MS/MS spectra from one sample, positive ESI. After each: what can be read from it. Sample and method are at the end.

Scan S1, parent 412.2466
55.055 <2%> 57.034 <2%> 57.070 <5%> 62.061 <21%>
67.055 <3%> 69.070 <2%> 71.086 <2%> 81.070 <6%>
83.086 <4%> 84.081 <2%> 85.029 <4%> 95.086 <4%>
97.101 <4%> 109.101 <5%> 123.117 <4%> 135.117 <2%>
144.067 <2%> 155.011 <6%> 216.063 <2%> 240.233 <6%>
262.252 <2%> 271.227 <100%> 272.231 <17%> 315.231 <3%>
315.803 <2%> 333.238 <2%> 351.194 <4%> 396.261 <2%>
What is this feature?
Lipid: LPE 13:0 (C18H38NO7P, [M+H]+). The spectrum gives chain length, not branching or attachment site. It comes off at 4.3 min.
Assigned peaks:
  m/z 57.070 C4H9+
  m/z 62.061 C2H8NO+
  m/z 81.070 C6H9+
  m/z 109.101 C8H13+
  m/z 155.011 C3H8O5P+
  m/z 240.233 C15H30NO+
  m/z 271.227 C16H31O3+

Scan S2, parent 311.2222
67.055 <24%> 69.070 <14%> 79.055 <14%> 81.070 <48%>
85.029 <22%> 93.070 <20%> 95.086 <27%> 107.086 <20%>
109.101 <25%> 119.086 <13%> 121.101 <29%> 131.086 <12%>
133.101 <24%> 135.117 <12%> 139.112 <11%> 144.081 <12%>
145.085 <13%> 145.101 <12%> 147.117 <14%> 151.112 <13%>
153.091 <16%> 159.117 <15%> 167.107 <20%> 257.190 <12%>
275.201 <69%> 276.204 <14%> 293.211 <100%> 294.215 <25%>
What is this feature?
The ion is C18H31O4+. Confidence 1.00. It comes off at 3.6 min.
Assigned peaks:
  m/z 67.055 C5H7+
  m/z 69.070 C5H9+
  m/z 79.055 C6H7+
  m/z 81.070 C6H9+
  m/z 85.029 C4H5O2+
  m/z 93.070 C7H9+
  m/z 95.086 C7H11+
  m/z 107.086 C8H11+
  m/z 109.101 C8H13+
  m/z 119.086 C9H11+
  m/z 121.101 C9H13+
  m/z 131.086 C10H11+
  m/z 133.101 C10H13+
  m/z 135.117 C10H15+
  m/z 139.112 C9H15O+
  m/z 145.101 C11H13+
  m/z 147.117 C11H15+
  m/z 151.112 C10H15O+
  m/z 153.091 C9H13O2+
  m/z 159.117 C12H15+
  m/z 167.107 C10H15O2+
  m/z 257.190 C18H25O+ (3 H2O lost)
  m/z 275.201 C18H27O2+ (2 H2O lost)
  m/z 293.211 C18H29O3+ (H2O lost)

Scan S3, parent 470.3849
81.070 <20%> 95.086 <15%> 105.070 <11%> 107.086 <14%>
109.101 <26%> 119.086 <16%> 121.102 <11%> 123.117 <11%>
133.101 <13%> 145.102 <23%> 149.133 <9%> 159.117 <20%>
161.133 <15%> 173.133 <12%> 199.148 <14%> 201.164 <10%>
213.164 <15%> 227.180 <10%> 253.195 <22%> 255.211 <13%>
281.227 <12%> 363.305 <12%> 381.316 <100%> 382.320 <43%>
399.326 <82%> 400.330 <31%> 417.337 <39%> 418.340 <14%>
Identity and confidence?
Ion C27H52NO5+, likely [M+NH4]+ of C27H48O5; structure open. Likely class: Steroids and steroid derivatives. Confidence 0.99. It comes off at 4.2 min.
Candidates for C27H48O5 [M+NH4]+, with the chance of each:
  5beta-Bufol, CC(CCCC(C)(O)CO)C1CCC2C3C(O)CC4CC(O)CCC4(C)C3CC(O)C12C 14%
  5b-Cholestane-3a,7a,12a,24,25-pentol, CC(CCC(O)C(C)(C)O)C1CCC2C3C(O)CC4CC(O)CCC4(C)C3CC(O)C12C 8%
  5b-Cholestane-3a,7a,12a,23R,25-pentol, CC(CC(O)CC(C)(C)O)C1CCC2C3C(O)CC4CC(O)CCC4(C)C3CC(O)C12C 5%
  5beta-cholestane-3alpha,7alpha,12alpha,24,26-pentol, CC(CO)C(O)CCC(C)C1CCC2C3C(O)CC4CC(O)CCC4(C)C3CC(O)C12C 4%
  not listed 69%
Assigned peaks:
  m/z 81.070 C6H9+
  m/z 95.086 C7H11+
  m/z 105.070 C8H9+
  m/z 107.086 C8H11+
  m/z 109.101 C8H13+
  m/z 119.086 C9H11+
  m/z 121.102 C9H13+
  m/z 123.117 C9H15+
  m/z 133.101 C10H13+
  m/z 145.102 C11H13+
  m/z 149.133 C11H17+
  m/z 159.117 C12H15+
  m/z 161.133 C12H17+
  m/z 173.133 C13H17+
  m/z 199.148 C15H19+
  m/z 201.164 C15H21+
  m/z 213.164 C16H21+
  m/z 227.180 C17H23+
  m/z 253.195 C19H25+
  m/z 255.211 C19H27+
  m/z 381.316 C27H41O+ (H11NO4 lost)
  m/z 399.326 C27H43O2+ (H9NO3 lost)
  m/z 417.337 C27H45O3+ (2 H2O + NH3 lost)

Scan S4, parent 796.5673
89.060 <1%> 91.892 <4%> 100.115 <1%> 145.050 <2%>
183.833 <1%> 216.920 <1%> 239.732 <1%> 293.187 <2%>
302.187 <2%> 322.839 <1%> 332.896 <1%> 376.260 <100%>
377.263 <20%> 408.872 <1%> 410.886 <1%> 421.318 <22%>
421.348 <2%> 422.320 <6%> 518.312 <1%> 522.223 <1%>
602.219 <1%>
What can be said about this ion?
Unassigned. It comes off at 4.5 min.

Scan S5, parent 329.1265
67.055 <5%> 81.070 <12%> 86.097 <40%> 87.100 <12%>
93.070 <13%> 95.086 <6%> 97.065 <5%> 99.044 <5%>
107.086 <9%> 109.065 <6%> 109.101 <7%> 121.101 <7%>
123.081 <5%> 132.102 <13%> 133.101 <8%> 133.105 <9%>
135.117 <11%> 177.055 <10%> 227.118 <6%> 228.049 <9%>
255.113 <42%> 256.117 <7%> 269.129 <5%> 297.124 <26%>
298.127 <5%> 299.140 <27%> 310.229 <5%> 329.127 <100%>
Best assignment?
Ion C19H18N2NaO2+, likely [M+Na]+ of C19H18N2O2; structure open. This ion alone may not settle the call. Confidence 0.93. It comes off at 3.8 min.
Assigned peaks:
  m/z 67.055 C5H7+
  m/z 81.070 C6H9+
  m/z 86.097 C5H12N+
  m/z 93.070 C7H9+
  m/z 95.086 C7H11+
  m/z 97.065 C6H9O+
  m/z 99.044 C5H7O2+
  m/z 107.086 C8H11+
  m/z 109.065 C7H9O+
  m/z 109.101 C8H13+
  m/z 121.101 C9H13+
  m/z 123.081 C8H11O+
  m/z 133.101 C10H13+
  m/z 177.055 C11H8NNa+•
  m/z 227.118 C14H15N2O+
  m/z 255.113 C15H15N2O2+ (C4H3Na lost)
  m/z 269.129 C16H17N2O2+ (C3HNa lost)
  m/z 329.127 precursor

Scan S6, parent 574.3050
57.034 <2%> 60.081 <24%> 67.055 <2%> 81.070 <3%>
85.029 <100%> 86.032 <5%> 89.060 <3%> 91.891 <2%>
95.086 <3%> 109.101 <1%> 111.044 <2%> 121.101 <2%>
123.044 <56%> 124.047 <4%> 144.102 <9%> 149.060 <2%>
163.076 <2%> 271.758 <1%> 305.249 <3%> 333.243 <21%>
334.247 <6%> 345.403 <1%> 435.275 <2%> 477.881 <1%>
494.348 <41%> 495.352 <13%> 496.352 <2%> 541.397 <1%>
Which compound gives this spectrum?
Ion C28H48NO9S+, likely [M+H]+ of C28H47NO9S; structure open. Confidence 0.97. It comes off at 4.3 min.
Candidates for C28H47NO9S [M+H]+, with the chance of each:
  C[N+](C)(C)CC(CC(=O)[O-])OC(=O)CCCCCCCCCCCCCCc1cc(O)cc(OS(=O)(=O)O)c1 (in silico) 22%
  not listed 78%
Assigned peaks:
  m/z 60.081 C3H10N+
  m/z 85.029 C4H5O2+
  m/z 123.044 C7H7O2+
  m/z 144.102 C7H14NO2+
  m/z 333.243 C21H33O3+
  m/z 494.348 C28H48NO6+ (SO3 lost)

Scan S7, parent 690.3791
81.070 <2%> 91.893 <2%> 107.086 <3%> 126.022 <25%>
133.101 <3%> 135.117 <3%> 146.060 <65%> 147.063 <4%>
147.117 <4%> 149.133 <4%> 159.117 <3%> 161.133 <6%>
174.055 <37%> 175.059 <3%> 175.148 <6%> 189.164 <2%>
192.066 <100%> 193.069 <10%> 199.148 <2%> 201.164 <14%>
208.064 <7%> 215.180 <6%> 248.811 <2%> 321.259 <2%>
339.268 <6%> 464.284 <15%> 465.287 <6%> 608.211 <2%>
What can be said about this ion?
No confident match or formula. It comes off at 4.4 min.

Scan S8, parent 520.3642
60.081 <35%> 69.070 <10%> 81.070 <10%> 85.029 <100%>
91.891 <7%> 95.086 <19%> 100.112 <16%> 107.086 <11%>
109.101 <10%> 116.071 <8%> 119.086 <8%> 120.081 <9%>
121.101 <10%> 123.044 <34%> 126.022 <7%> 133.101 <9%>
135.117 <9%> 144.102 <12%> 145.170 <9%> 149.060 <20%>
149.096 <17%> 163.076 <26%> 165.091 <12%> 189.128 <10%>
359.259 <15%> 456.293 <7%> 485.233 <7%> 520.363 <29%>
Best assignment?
Ion formula probably C30H50NO6+. Confidence 0.77. It comes off at 4.5 min.
Assigned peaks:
  m/z 60.081 C3H10N+
  m/z 69.070 C5H9+
  m/z 81.070 C6H9+
  m/z 85.029 C4H5O2+
  m/z 95.086 C7H11+
  m/z 100.112 C6H14N+
  m/z 107.086 C8H11+
  m/z 109.101 C8H13+
  m/z 116.071 C5H10NO2+
  m/z 119.086 C9H11+
  m/z 120.081 C8H10N+
  m/z 121.101 C9H13+
  m/z 123.044 C7H7O2+
  m/z 133.101 C10H13+
  m/z 135.117 C10H15+
  m/z 144.102 C7H14NO2+
  m/z 149.060 C9H9O2+
  m/z 149.096 C10H13O+
  m/z 163.076 C10H11O2+
  m/z 165.091 C10H13O2+
  m/z 189.128 C13H17O+
  m/z 359.259 C23H35O3+
  m/z 520.363 precursor

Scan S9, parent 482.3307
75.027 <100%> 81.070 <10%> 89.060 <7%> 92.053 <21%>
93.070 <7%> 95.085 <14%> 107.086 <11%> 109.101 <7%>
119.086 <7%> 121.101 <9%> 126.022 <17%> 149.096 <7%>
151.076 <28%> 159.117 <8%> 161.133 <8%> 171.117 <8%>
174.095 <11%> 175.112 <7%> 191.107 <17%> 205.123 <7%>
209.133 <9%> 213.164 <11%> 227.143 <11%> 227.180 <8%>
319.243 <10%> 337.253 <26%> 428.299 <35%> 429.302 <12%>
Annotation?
Ion C27H48NO4S+, likely [M+H]+ of C27H47NO4S; structure open. Likely class: Steroids and steroid derivatives. Confidence 0.93. It comes off at 4.2 min.
Candidates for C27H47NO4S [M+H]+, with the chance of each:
  CSCCNC(=O)CCC(C)C1CCC2C3C(O)CC4CC(O)CCC4(C)C3CC(O)C12C 45%
  CSCCNC(=O)CCC(C)C1CCC2C3C(O)C(O)C4CC(O)CCC4(C)C3CCC12C 14%
  CSCCNC(=O)CCC(C)C1C(O)CC2C3C(O)CC4CC(O)CCC4(C)C3CCC21C (in silico) 3%
  not listed 38%
Assigned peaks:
  m/z 75.027 C3H7S+
  m/z 81.070 C6H9+
  m/z 92.053 C3H10NS+
  m/z 93.070 C7H9+
  m/z 95.085 C7H11+
  m/z 107.086 C8H11+
  m/z 109.101 C8H13+
  m/z 119.086 C9H11+
  m/z 121.101 C9H13+
  m/z 126.022 C2H8NO3S+
  m/z 149.096 C10H13O+
  m/z 151.076 C9H11O2+
  m/z 159.117 C12H15+
  m/z 161.133 C12H17+
  m/z 171.117 C13H15+
  m/z 174.095 C8H16NOS+
  m/z 175.112 C12H15O+
  m/z 191.107 C12H15O2+
  m/z 205.123 C13H17O2+
  m/z 209.133 C16H17+
  m/z 213.164 C16H21+
  m/z 227.143 C16H19O+
  m/z 227.180 C17H23+
  m/z 319.243 C24H31+
  m/z 337.253 C24H33O+
  m/z 428.299 C27H42NOS+ (3 H2O lost)

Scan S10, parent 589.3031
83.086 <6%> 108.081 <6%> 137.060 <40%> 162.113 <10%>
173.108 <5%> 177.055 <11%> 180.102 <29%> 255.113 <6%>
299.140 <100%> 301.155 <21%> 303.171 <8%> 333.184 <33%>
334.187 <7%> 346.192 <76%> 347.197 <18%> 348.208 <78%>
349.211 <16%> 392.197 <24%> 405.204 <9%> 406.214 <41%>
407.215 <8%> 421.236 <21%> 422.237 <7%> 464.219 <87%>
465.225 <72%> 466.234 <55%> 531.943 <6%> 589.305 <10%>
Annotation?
Ion C33H41N4O6+, likely [M+H]+ of C33H40N4O6; structure open. Likely class: Tetrapyrroles and derivatives. Confidence 0.95. It comes off at 3.6 min.
Assigned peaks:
  m/z 83.086 C6H11+
  m/z 108.081 C7H10N+
  m/z 137.060 C8H9O2+
  m/z 162.113 C7H16NO3+
  m/z 173.108 C11H13N2+
  m/z 177.055 C10H9O3+
  m/z 180.102 C10H14NO2+
  m/z 255.113 C15H15N2O2+
  m/z 299.140 C17H19N2O3+
  m/z 301.155 C17H21N2O3+
  m/z 303.171 C17H23N2O3+
  m/z 333.184 C21H23N3O+•
  m/z 346.192 C22H24N3O+
  m/z 348.208 C22H26N3O+
  m/z 392.197 C23H26N3O3+
  m/z 406.214 C24H28N3O3+
  m/z 421.236 C25H31N3O3+•
  m/z 464.219 C26H30N3O5+
  m/z 465.225 C26H31N3O5+•
  m/z 466.234 C26H32N3O5+
  m/z 589.305 precursor

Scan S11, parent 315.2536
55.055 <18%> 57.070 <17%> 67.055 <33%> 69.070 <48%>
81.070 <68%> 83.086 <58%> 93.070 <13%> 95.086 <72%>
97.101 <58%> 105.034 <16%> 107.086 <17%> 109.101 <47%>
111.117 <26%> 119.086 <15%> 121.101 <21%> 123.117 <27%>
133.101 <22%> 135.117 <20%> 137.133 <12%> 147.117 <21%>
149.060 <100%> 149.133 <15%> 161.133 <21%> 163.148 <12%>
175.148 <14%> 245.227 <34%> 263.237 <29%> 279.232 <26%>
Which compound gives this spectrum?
C18H34O4, [M+H]+: FA 18:1;O2 or an isomer (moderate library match). The places of the oxygens and of any double bond are not determined. (fatty acid). It comes off at 4.5 min.
Assigned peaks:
  m/z 55.055 C4H7+
  m/z 57.070 C4H9+
  m/z 67.055 C5H7+
  m/z 69.070 C5H9+
  m/z 81.070 C6H9+
  m/z 83.086 C6H11+
  m/z 93.070 C7H9+
  m/z 95.086 C7H11+
  m/z 97.101 C7H13+
  m/z 105.034 C7H5O+
  m/z 107.086 C8H11+
  m/z 109.101 C8H13+
  m/z 119.086 C9H11+
  m/z 121.101 C9H13+
  m/z 123.117 C9H15+
  m/z 133.101 C10H13+
  m/z 135.117 C10H15+
  m/z 137.133 C10H17+
  m/z 147.117 C11H15+
  m/z 149.133 C11H17+
  m/z 161.133 C12H17+
  m/z 163.148 C12H19+
  m/z 279.232 C18H31O2+ (2 H2O lost)

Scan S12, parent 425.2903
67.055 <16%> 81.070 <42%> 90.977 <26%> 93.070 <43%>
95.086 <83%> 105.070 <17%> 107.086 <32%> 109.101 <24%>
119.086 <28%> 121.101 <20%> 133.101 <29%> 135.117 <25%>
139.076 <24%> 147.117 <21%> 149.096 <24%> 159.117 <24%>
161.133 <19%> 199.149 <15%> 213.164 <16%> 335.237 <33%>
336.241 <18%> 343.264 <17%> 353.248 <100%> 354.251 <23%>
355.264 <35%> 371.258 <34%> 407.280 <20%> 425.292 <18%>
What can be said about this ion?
Ion C24H41O6+, likely [M+H]+ of C24H40O6; structure open. Likely class: Steroids and steroid derivatives. Confidence 0.93. It comes off at 4.2 min.
Candidates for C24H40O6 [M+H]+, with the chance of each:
  CC(CCC(=O)O)C1CCC2C3C(O)C(O)C4CC(O)CCC4(C)C3CC(O)C12C 25%
  CC(CCC(=O)O)C1CCC2C3C(O)C(O)C4CC(O)C(O)CC4(C)C3CCC12C 7%
  CC(CCC(=O)O)C1(O)CCC2C3C(O)CC4(O)CC(O)CCC4(C)C3CCC21C 5%
  CC(CC(O)C(=O)O)C1CCC2C3C(O)C(O)C4CC(O)CCC4(C)C3CCC12C (in silico) 4%
  not listed 59%
Assigned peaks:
  m/z 67.055 C5H7+
  m/z 81.070 C6H9+
  m/z 93.070 C7H9+
  m/z 95.086 C7H11+
  m/z 105.070 C8H9+
  m/z 107.086 C8H11+
  m/z 109.101 C8H13+
  m/z 119.086 C9H11+
  m/z 121.101 C9H13+
  m/z 133.101 C10H13+
  m/z 135.117 C10H15+
  m/z 139.076 C8H11O2+
  m/z 147.117 C11H15+
  m/z 149.096 C10H13O+
  m/z 159.117 C12H15+
  m/z 161.133 C12H17+
  m/z 199.149 C15H19+
  m/z 213.164 C16H21+
  m/z 335.237 C24H31O+ (H10O5 lost)
  m/z 343.264 C23H35O2+ (CH6O4 lost)
  m/z 353.248 C24H33O2+ (H8O4 lost)
  m/z 371.258 C24H35O3+ (3 H2O lost)
  m/z 407.280 C24H39O5+ (H2O lost)
  m/z 425.292 precursor

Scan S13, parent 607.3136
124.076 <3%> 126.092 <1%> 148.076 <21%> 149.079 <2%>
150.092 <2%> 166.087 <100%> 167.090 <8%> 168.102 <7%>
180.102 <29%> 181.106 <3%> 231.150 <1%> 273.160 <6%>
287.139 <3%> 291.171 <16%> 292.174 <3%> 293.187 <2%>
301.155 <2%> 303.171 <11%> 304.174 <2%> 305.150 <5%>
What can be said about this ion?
The ion is C33H43N4O7+. Likely class: Tetrapyrroles and derivatives. Confidence 0.97. It comes off at 3.7 min.
Assigned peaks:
  m/z 148.076 C9H10NO+
  m/z 166.087 C9H12NO2+
  m/z 168.102 C9H14NO2+
  m/z 180.102 C10H14NO2+
  m/z 273.160 C16H21N2O2+
  m/z 291.171 C16H23N2O3+
  m/z 303.171 C17H23N2O3+
  m/z 305.150 C16H21N2O4+

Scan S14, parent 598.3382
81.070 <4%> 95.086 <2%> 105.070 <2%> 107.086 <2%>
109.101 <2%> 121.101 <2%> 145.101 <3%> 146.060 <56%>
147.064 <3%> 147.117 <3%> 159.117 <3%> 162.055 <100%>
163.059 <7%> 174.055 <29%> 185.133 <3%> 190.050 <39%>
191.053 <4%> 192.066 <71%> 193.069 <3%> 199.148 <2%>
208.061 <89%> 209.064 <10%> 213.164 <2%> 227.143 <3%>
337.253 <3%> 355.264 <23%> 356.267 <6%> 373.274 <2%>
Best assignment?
No annotation. It comes off at 4.6 min.

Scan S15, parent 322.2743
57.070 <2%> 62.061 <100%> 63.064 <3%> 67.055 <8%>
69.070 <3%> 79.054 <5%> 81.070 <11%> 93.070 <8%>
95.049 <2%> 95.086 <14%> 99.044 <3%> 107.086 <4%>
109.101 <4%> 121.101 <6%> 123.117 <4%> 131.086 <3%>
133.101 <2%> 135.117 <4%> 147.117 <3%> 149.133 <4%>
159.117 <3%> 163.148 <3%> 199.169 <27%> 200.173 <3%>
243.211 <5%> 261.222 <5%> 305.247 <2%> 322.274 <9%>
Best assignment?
Ion C20H36NO2+, likely [M+H]+ of C20H35NO2; structure open. Likely class: Organonitrogen compounds. Confidence 0.93. It comes off at 4.6 min.
Assigned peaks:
  m/z 62.061 C2H8NO+
  m/z 67.055 C5H7+
  m/z 79.054 C6H7+
  m/z 81.070 C6H9+
  m/z 93.070 C7H9+
  m/z 95.086 C7H11+
  m/z 121.101 C9H13+
  m/z 135.117 C10H15+
  m/z 149.133 C11H17+
  m/z 199.169 C12H23O2+
  m/z 243.211 C18H27+ (C2H9NO2 lost)
  m/z 261.222 C18H29O+ (C2H7NO lost)
  m/z 322.274 precursor

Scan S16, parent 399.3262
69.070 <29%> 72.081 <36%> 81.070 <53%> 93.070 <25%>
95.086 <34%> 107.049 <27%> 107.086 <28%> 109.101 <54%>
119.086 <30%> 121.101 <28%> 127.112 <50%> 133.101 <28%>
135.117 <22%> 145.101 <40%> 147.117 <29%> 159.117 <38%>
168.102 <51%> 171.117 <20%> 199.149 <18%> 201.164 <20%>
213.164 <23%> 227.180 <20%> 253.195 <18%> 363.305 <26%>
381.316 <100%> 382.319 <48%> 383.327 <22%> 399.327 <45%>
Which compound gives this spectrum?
The ion is C27H43O2+. Likely class: Steroids and steroid derivatives. Confidence 1.00. It comes off at 3.7 min.
Assigned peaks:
  m/z 69.070 C5H9+
  m/z 81.070 C6H9+
  m/z 93.070 C7H9+
  m/z 95.086 C7H11+
  m/z 107.049 C7H7O+
  m/z 107.086 C8H11+
  m/z 109.101 C8H13+
  m/z 119.086 C9H11+
  m/z 121.101 C9H13+
  m/z 127.112 C8H15O+
  m/z 133.101 C10H13+
  m/z 135.117 C10H15+
  m/z 145.101 C11H13+
  m/z 147.117 C11H15+
  m/z 159.117 C12H15+
  m/z 171.117 C13H15+
  m/z 199.149 C15H19+
  m/z 201.164 C15H21+
  m/z 213.164 C16H21+
  m/z 227.180 C17H23+
  m/z 253.195 C19H25+
  m/z 363.305 C27H39+ (2 H2O lost)
  m/z 381.316 C27H41O+ (H2O lost)
  m/z 399.327 precursor

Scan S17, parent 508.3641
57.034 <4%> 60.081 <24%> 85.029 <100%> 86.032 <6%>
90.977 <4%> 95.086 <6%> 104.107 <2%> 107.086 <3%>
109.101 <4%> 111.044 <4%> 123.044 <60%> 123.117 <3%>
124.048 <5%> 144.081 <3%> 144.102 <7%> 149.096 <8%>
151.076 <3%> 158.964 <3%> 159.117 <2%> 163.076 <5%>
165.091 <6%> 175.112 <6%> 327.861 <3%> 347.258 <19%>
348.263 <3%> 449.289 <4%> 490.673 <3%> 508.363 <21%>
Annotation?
acylcarnitine; CAR 22:4;O2; C29H49NO6; [M+H]+. Only the carbons, unsaturation and extra oxygens of the chain are known. It comes off at 4.5 min.
Assigned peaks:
  m/z 60.081 C3H10N+
  m/z 85.029 C4H5O2+
  m/z 95.086 C7H11+
  m/z 109.101 C8H13+
  m/z 123.044 C7H7O2+
  m/z 144.102 C7H14NO2+
  m/z 149.096 C10H13O+
  m/z 163.076 C10H11O2+
  m/z 165.091 C10H13O2+
  m/z 175.112 C12H15O+
  m/z 347.258 C22H35O3+
  m/z 508.363 precursor

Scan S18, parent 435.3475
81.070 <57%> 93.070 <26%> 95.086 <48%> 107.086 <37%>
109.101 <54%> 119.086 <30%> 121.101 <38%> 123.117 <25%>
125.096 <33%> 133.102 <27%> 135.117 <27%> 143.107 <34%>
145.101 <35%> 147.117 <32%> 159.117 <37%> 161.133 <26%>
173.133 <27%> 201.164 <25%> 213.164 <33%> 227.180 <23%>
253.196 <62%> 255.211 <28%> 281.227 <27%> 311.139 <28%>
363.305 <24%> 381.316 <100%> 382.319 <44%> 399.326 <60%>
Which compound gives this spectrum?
The ion is C27H47O4+. Likely class: Steroids and steroid derivatives. Confidence 1.00. It comes off at 3.6 min.
Assigned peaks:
  m/z 81.070 C6H9+
  m/z 93.070 C7H9+
  m/z 95.086 C7H11+
  m/z 107.086 C8H11+
  m/z 109.101 C8H13+
  m/z 119.086 C9H11+
  m/z 121.101 C9H13+
  m/z 123.117 C9H15+
  m/z 125.096 C8H13O+
  m/z 133.102 C10H13+
  m/z 135.117 C10H15+
  m/z 143.107 C8H15O2+
  m/z 145.101 C11H13+
  m/z 147.117 C11H15+
  m/z 159.117 C12H15+
  m/z 161.133 C12H17+
  m/z 173.133 C13H17+
  m/z 201.164 C15H21+
  m/z 213.164 C16H21+
  m/z 227.180 C17H23+
  m/z 363.305 C27H39+ (H8O4 lost)
  m/z 381.316 C27H41O+ (3 H2O lost)
  m/z 399.326 C27H43O2+ (2 H2O lost)

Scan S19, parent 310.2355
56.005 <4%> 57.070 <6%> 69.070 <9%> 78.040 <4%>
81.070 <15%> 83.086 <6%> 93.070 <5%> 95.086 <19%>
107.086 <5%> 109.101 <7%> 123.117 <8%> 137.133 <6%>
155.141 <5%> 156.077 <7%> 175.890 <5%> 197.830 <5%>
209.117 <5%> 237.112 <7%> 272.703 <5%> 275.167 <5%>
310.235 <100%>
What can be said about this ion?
The ion is C16H33NNaO3+. This ion alone may not settle the call. Confidence 0.98. It comes off at 4.6 min.
Assigned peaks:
  m/z 57.070 C4H9+
  m/z 69.070 C5H9+
  m/z 81.070 C6H9+
  m/z 83.086 C6H11+
  m/z 93.070 C7H9+
  m/z 95.086 C7H11+
  m/z 107.086 C8H11+
  m/z 109.101 C8H13+
  m/z 123.117 C9H15+
  m/z 137.133 C10H17+
  m/z 310.235 precursor

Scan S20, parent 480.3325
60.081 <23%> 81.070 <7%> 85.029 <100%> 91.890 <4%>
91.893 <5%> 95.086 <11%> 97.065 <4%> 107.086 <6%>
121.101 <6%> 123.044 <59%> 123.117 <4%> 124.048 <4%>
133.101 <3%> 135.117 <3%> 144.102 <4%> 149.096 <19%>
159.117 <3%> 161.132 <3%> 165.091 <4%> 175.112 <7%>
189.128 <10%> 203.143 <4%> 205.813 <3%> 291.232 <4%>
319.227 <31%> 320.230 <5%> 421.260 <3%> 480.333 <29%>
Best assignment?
acylcarnitine; CAR 20:4;O2; C27H45NO6; [M+H]+. Only the carbons, unsaturation and extra oxygens of the chain are known. It comes off at 4.1 min.
Assigned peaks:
  m/z 60.081 C3H10N+
  m/z 81.070 C6H9+
  m/z 85.029 C4H5O2+
  m/z 95.086 C7H11+
  m/z 107.086 C8H11+
  m/z 121.101 C9H13+
  m/z 123.044 C7H7O2+
  m/z 144.102 C7H14NO2+
  m/z 149.096 C10H13O+
  m/z 175.112 C12H15O+
  m/z 189.128 C13H17O+
  m/z 203.143 C14H19O+
  m/z 291.232 C19H31O2+
  m/z 319.227 C20H31O3+
  m/z 480.333 precursor

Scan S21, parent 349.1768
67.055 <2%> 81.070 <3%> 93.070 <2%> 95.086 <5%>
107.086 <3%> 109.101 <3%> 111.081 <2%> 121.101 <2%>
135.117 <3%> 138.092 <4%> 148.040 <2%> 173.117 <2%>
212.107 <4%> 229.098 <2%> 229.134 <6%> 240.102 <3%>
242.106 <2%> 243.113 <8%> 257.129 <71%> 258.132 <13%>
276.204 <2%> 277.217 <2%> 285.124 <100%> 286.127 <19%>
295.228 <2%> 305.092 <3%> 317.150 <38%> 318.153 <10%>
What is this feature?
Ion C18H25N2O5+, likely [M+H]+ of C18H24N2O5; structure open. Confidence 0.92. It comes off at 3.5 min.
Assigned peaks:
  m/z 95.086 C7H11+
  m/z 229.134 C14H17N2O+
  m/z 243.113 C14H15N2O2+
  m/z 257.129 C15H17N2O2+ (C3H8O3 lost)
  m/z 285.124 C16H17N2O3+ (C2H8O2 lost)
  m/z 317.150 C17H21N2O4+ (CH4O lost)

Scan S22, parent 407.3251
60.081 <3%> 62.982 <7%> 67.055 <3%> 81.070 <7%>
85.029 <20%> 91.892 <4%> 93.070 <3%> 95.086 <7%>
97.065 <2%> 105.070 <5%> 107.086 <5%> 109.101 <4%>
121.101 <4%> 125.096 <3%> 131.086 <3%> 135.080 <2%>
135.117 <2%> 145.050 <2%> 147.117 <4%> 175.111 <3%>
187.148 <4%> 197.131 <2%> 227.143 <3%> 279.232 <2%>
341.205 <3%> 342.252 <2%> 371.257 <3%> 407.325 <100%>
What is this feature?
Ion C22H44N2NaO3+, likely [M+Na]+ of C22H44N2O3; structure open. This ion alone may not settle the call. Confidence 0.91. It comes off at 4.0 min.
Assigned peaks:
  m/z 60.081 C3H10N+
  m/z 67.055 C5H7+
  m/z 81.070 C6H9+
  m/z 85.029 C4H5O2+
  m/z 93.070 C7H9+
  m/z 95.086 C7H11+
  m/z 97.065 C6H9O+
  m/z 105.070 C8H9+
  m/z 107.086 C8H11+
  m/z 109.101 C8H13+
  m/z 121.101 C9H13+
  m/z 125.096 C8H13O+
  m/z 131.086 C10H11+
  m/z 135.080 C9H11O+
  m/z 135.117 C10H15+
  m/z 147.117 C11H15+
  m/z 175.111 C12H15O+
  m/z 187.148 C14H19+
  m/z 279.232 C18H31O2+
  m/z 407.325 precursor

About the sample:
Organism: Mus musculus
MS platform: Q Exactive
Study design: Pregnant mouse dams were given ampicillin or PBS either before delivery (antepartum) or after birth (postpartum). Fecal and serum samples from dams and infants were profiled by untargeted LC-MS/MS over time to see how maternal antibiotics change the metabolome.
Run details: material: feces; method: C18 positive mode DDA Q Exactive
Title: Maternal Infant Mouse Antibiotics
MassIVE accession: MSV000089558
